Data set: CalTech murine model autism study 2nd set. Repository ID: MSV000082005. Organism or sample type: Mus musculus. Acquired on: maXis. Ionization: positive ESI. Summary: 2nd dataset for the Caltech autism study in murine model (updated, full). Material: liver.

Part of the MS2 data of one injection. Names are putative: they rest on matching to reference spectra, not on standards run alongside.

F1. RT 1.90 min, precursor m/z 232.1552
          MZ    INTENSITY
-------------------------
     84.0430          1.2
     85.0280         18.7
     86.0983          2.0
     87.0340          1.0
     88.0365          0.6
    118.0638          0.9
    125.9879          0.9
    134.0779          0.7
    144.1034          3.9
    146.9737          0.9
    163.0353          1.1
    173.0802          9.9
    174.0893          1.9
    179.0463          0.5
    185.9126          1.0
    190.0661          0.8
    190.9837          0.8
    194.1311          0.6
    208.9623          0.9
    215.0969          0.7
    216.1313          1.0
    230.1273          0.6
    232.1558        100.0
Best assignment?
Level 3: CAR 4:0 | C11H21NO4 | [M+H]+.
Fragment ions: m/z 232.1558 C11H22NO4+ (precursor) | m/z 173.0802 C8H13O4+ loss of C3H9N | m/z 144.1034 C7H14NO2+ loss of C4H8O2 | m/z 85.0280 C4H5O2+

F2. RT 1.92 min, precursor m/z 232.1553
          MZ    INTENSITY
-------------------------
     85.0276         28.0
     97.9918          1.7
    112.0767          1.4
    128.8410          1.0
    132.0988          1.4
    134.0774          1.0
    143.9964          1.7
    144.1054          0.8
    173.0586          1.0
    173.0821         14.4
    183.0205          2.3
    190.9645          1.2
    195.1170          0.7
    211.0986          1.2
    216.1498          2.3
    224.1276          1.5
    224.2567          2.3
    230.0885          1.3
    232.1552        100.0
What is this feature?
The ion is C11H22NO4+. Confidence 0.99.
Fragment ions: m/z 232.1552 C11H22NO4+ (precursor) | m/z 173.0821 C8H13O4+ loss of C3H9N | m/z 112.0767 C6H10NO+ | m/z 85.0276 C4H5O2+

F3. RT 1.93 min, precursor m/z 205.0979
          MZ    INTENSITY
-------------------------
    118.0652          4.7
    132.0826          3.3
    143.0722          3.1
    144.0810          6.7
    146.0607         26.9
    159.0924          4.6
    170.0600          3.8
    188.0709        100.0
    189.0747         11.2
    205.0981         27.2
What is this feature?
[M+H]+ of Tryptophan (C11H12N2O2); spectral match. NC(Cc1c[nH]c2ccccc12)C(=O)O The spectrum does not separate it from O=C(O)CNCc1c[nH]c2ccccc12.
Fragment ions: m/z 205.0981 C11H13N2O2+ (precursor) | m/z 188.0709 C11H10NO2+ loss of NH3 | m/z 170.0600 C11H8NO+ loss of H2O + NH3 | m/z 159.0924 C10H11N2+ loss of CH2O2 | m/z 146.0607 C9H8NO+ loss of C2H5NO | m/z 144.0810 C10H10N+ loss of CH3NO2 | m/z 118.0652 C8H8N+ loss of C3H5NO2

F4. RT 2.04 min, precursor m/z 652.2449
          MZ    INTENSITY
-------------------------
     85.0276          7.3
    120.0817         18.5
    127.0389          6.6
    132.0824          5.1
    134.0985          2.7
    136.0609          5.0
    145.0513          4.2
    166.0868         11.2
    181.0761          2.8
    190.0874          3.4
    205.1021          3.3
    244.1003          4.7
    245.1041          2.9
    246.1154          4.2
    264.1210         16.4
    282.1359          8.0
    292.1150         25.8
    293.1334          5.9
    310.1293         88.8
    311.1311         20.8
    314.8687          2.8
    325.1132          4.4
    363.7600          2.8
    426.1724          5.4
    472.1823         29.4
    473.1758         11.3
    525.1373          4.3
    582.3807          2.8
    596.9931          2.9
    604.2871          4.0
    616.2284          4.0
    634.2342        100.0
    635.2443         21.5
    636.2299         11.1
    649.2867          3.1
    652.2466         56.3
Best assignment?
C27H42NO17+; most likely C27H41NO17 as [M+H]+. No structure assigned. Confidence 0.94.
Fragment ions: m/z 652.2466 C27H42NO17+ (precursor) | m/z 636.2299 C27H40O17+• | m/z 635.2443 C27H41NO16+• | m/z 634.2342 C27H40NO16+ loss of H2O | m/z 472.1823 C21H30NO11+ | m/z 325.1132 C12H21O10+ | m/z 310.1293 C15H20NO6+ | m/z 293.1334 C23H17+ | m/z 292.1150 C22H14N+ | m/z 282.1359 C14H20NO5+ | m/z 166.0868 C9H12NO2+ | m/z 136.0609 C4H10NO4+ | m/z 132.0824 C9H10N+ | m/z 127.0389 C6H7O3+ | m/z 120.0817 C8H10N+ | m/z 85.0276 C4H5O2+

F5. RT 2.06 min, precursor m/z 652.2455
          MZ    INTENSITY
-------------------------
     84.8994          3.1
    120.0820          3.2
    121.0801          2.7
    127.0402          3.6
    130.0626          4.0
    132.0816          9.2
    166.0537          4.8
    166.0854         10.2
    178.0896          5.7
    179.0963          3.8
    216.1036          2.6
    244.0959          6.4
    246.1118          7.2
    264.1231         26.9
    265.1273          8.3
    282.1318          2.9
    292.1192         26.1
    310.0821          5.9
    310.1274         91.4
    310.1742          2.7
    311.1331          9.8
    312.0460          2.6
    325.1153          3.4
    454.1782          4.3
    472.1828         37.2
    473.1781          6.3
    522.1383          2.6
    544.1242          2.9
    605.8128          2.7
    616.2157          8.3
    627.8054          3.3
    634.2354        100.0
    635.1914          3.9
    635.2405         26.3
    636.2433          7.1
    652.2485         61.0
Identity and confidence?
C27H42NO17+; most likely C27H41NO17 as [M+H]+. No structure assigned. Confidence 0.93.
Fragment ions: m/z 652.2485 C27H42NO17+ (precursor) | m/z 634.2354 C27H40NO16+ loss of H2O | m/z 472.1828 C21H30NO11+ | m/z 454.1782 C14H32NO15+ | m/z 292.1192 C15H18NO5+ | m/z 264.1231 C14H18NO4+ | m/z 246.1118 C14H16NO3+ | m/z 244.0959 C14H14NO3+ | m/z 132.0816 C9H10N+

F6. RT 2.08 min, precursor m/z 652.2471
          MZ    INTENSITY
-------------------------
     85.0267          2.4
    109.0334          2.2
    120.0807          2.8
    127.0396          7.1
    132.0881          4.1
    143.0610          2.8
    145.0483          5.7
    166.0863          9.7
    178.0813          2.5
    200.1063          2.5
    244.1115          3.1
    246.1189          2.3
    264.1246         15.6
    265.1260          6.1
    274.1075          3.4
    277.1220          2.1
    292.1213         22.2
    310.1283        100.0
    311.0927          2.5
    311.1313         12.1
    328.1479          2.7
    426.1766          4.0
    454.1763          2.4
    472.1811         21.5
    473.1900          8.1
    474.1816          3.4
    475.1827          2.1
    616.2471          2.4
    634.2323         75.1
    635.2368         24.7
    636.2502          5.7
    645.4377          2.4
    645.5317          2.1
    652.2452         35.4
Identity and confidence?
C27H42NO17+; most likely C27H41NO17 as [M+H]+. No structure assigned. Confidence 0.93.
Fragment ions: m/z 652.2452 C27H42NO17+ (precursor) | m/z 634.2323 C27H40NO16+ loss of H2O | m/z 473.1900 C18H33O14+ | m/z 472.1811 C21H30NO11+ | m/z 310.1283 C15H20NO6+ | m/z 264.1246 C14H18NO4+ | m/z 166.0863 C9H12NO2+ | m/z 127.0396 C6H7O3+

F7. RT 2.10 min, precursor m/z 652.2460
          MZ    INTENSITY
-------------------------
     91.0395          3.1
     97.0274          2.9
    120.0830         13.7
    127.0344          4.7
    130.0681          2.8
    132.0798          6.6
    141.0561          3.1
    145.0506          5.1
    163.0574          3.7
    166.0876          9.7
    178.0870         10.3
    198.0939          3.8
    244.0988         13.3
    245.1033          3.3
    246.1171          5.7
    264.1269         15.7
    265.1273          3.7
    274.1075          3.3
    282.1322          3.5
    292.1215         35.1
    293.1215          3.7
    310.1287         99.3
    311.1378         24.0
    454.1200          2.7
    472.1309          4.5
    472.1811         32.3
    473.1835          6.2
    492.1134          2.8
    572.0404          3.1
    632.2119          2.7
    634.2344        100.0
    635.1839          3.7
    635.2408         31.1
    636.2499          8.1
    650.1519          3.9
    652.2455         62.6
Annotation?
C27H42NO17+; most likely C27H41NO17 as [M+H]+. No structure assigned. Confidence 0.95.
Fragment ions: m/z 652.2455 C27H42NO17+ (precursor) | m/z 635.2408 C27H41NO16+• | m/z 634.2344 C27H40NO16+ loss of H2O | m/z 472.1811 C21H30NO11+ | m/z 472.1309 C16H26NO15+ | m/z 311.1378 C15H21NO6+• | m/z 310.1287 C15H20NO6+ | m/z 244.0988 C14H14NO3+ | m/z 178.0870 C10H12NO2+ | m/z 166.0876 C9H12NO2+ | m/z 145.0506 C6H9O4+

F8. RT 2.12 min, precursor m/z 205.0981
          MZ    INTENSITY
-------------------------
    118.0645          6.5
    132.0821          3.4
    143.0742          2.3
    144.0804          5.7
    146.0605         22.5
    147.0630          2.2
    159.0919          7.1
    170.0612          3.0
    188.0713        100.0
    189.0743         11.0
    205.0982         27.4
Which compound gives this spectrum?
Neutral formula C11H12N2O2 ([M+H]+); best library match Tryptophan, SMILES NC(Cc1c[nH]c2ccccc12)C(=O)O. Could also be O=C(O)CNCc1c[nH]c2ccccc12.
Fragment ions: m/z 205.0982 C11H13N2O2+ (precursor) | m/z 188.0713 C11H10NO2+ loss of NH3 | m/z 170.0612 C11H8NO+ loss of H2O + NH3 | m/z 159.0919 C10H11N2+ loss of CH2O2 | m/z 146.0605 C9H8NO+ loss of C2H5NO | m/z 144.0804 C10H10N+ loss of CH3NO2 | m/z 132.0821 C9H10N+ loss of C2H3NO2 | m/z 118.0645 C8H8N+ loss of C3H5NO2

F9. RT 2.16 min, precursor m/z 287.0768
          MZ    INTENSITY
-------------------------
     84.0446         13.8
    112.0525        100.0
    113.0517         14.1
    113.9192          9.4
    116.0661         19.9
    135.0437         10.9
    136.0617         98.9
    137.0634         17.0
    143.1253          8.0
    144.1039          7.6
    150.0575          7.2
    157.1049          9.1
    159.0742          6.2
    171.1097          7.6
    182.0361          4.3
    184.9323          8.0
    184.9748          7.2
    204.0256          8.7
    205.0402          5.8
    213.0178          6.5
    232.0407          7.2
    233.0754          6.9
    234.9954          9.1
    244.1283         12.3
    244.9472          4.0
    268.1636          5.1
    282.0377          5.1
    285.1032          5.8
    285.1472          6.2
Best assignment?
No confident match or formula.

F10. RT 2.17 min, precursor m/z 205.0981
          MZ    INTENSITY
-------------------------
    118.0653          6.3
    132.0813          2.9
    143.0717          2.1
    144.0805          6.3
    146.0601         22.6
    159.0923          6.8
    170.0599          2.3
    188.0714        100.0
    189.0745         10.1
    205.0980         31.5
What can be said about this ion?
Neutral formula C11H12N2O2 ([M+H]+); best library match Tryptophan, SMILES NC(Cc1c[nH]c2ccccc12)C(=O)O. Could also be O=C(O)CNCc1c[nH]c2ccccc12.
Fragment ions: m/z 205.0980 C11H13N2O2+ (precursor) | m/z 188.0714 C11H10NO2+ loss of NH3 | m/z 170.0599 C11H8NO+ loss of H2O + NH3 | m/z 159.0923 C10H11N2+ loss of CH2O2 | m/z 146.0601 C9H8NO+ loss of C2H5NO | m/z 144.0805 C10H10N+ loss of CH3NO2 | m/z 132.0813 C9H10N+ loss of C2H3NO2 | m/z 118.0653 C8H8N+ loss of C3H5NO2

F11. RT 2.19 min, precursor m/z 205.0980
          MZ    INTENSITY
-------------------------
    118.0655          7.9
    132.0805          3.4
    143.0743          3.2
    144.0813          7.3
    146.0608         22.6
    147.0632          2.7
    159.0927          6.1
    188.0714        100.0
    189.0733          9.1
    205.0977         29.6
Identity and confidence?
Putatively Tryptophan (C11H12N2O2, [M+H]+): c1(CC(N)C(=O)O)c[nH]c2ccccc12 Could also be O=C(O)CNCc1c[nH]c2ccccc12.
Fragment ions: m/z 205.0977 C11H13N2O2+ (precursor) | m/z 188.0714 C11H10NO2+ loss of NH3 | m/z 159.0927 C10H11N2+ loss of CH2O2 | m/z 146.0608 C9H8NO+ loss of C2H5NO | m/z 144.0813 C10H10N+ loss of CH3NO2 | m/z 132.0805 C9H10N+ loss of C2H3NO2 | m/z 118.0655 C8H8N+ loss of C3H5NO2

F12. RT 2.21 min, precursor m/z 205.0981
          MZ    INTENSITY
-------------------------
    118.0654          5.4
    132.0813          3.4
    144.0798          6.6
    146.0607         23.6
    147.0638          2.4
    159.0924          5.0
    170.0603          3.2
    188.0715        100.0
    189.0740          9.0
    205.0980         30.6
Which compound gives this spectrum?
Level 2: Tryptophan | C11H12N2O2 | [M+H]+ | NC(Cc1c[nH]c2ccccc12)C(=O)O Alternative with the same formula: O=C(O)CNCc1c[nH]c2ccccc12.
Fragment ions: m/z 205.0980 C11H13N2O2+ (precursor) | m/z 188.0715 C11H10NO2+ loss of NH3 | m/z 170.0603 C11H8NO+ loss of H2O + NH3 | m/z 159.0924 C10H11N2+ loss of CH2O2 | m/z 146.0607 C9H8NO+ loss of C2H5NO | m/z 132.0813 C9H10N+ loss of C2H3NO2 | m/z 118.0654 C8H8N+ loss of C3H5NO2

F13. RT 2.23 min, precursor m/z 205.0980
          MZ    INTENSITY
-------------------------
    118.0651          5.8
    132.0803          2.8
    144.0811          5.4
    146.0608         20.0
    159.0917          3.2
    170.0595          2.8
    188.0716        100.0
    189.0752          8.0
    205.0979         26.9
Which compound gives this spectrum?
Level 2: Tryptophan | C11H12N2O2 | [M+H]+ | NC(Cc1c[nH]c2ccccc12)C(=O)O Alternative with the same formula: O=C(O)CNCc1c[nH]c2ccccc12.
Fragment ions: m/z 205.0979 C11H13N2O2+ (precursor) | m/z 188.0716 C11H10NO2+ loss of NH3 | m/z 170.0595 C11H8NO+ loss of H2O + NH3 | m/z 159.0917 C10H11N2+ loss of CH2O2 | m/z 146.0608 C9H8NO+ loss of C2H5NO | m/z 144.0811 C10H10N+ loss of CH3NO2 | m/z 132.0803 C9H10N+ loss of C2H3NO2 | m/z 118.0651 C8H8N+ loss of C3H5NO2

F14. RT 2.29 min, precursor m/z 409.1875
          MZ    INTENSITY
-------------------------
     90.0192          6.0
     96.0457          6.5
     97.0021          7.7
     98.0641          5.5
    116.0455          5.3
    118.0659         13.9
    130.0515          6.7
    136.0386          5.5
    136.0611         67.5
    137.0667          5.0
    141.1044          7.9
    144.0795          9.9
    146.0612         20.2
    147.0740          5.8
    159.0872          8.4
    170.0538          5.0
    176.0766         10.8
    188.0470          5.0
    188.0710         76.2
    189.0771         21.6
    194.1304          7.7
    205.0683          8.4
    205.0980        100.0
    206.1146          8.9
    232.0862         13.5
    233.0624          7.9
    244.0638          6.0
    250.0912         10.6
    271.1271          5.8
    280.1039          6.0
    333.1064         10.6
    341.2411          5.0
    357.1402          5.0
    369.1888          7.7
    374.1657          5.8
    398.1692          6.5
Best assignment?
The ion is C22H25N4O4+. Confidence 1.00.
Fragment ions: m/z 232.0862 C15H10N3+ | m/z 206.1146 C7H16N3O4+ | m/z 205.0980 C11H13N2O2+ | m/z 194.1304 C10H16N3O+ | m/z 188.0710 C11H10NO2+ | m/z 188.0470 C9H6N3O2+ | m/z 159.0872 C5H11N4O2+ | m/z 146.0612 C9H8NO+ | m/z 136.0611 C4H10NO4+ | m/z 130.0515 C5H8NO3+ | m/z 118.0659 C8H8N+ | m/z 116.0455 C3H6N3O2+ | m/z 96.0457 C5H6NO+ | m/z 90.0192 C2H4NO3+

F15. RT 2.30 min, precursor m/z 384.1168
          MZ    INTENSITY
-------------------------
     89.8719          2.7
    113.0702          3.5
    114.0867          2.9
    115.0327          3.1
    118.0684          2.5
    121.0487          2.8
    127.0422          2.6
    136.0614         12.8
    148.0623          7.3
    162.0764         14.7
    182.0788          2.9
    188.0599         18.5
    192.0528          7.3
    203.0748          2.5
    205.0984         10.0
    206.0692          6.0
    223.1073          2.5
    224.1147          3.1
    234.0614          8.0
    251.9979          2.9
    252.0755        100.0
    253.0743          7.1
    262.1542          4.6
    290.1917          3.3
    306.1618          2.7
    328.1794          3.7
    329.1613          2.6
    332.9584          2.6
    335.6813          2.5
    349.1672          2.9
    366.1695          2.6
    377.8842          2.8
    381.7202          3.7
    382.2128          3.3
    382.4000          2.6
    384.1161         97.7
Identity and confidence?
Formula C14H17N5O8, ion [M+H]+. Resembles S-N6-succinyladenosine (O=C(O)CC(Nc1ncnc2c1ncn2C1OC(CO)C(O)C1O)C(=O)O) but not peak for peak; possibly an isomer.
Fragment ions: m/z 384.1161 C14H18N5O8+ (precursor) | m/z 253.0743 C13H9N4O2+ | m/z 192.0528 C7H6N5O2+ | m/z 188.0599 C10H8N2O2+• | m/z 162.0764 C6H12NO4+ | m/z 148.0623 C6H6N5+

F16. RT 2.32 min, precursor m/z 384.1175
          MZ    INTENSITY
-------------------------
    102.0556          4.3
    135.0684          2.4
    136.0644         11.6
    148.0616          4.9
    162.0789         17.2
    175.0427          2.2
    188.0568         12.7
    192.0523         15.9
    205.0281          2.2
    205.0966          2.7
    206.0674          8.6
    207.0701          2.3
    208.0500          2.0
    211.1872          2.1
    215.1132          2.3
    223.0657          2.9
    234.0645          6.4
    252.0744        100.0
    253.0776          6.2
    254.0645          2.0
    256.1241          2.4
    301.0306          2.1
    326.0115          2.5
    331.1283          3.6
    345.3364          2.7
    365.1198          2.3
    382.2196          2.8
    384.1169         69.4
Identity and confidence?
Formula C14H17N5O8, ion [M+H]+. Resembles S-N6-succinyladenosine (C(=O)(O)CC(Nc1ncnc2c1ncn2C1OC(CO)C(O)C1O)C(=O)O) but not peak for peak; possibly an isomer.
Fragment ions: m/z 384.1169 C14H18N5O8+ (precursor) | m/z 252.0744 C9H10N5O4+ | m/z 162.0789 C7H8N5+ | m/z 136.0644 C7H8N2O+•

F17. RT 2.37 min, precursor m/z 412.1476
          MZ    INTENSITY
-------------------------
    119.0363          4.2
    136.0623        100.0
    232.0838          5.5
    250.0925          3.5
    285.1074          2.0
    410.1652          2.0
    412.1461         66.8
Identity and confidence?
Unknown.

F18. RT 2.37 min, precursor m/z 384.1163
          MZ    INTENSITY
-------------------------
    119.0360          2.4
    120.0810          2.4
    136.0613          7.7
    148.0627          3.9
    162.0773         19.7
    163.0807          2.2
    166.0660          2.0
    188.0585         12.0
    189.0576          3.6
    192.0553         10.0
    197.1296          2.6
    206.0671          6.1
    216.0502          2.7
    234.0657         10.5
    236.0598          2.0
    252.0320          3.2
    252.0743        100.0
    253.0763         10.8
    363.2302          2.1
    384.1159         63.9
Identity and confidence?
C14H17N5O8, [M+H]+: S-N6-succinyladenosine or an isomer (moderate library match). O=C(O)CC(Nc1ncnc2c1ncn2C1OC(CO)C(O)C1O)C(=O)O.
Fragment ions: m/z 384.1159 C14H18N5O8+ (precursor) | m/z 252.0743 C9H10N5O4+ | m/z 234.0657 C11H10N2O4+• | m/z 216.0502 C8H10NO6+ | m/z 148.0627 C6H6N5+
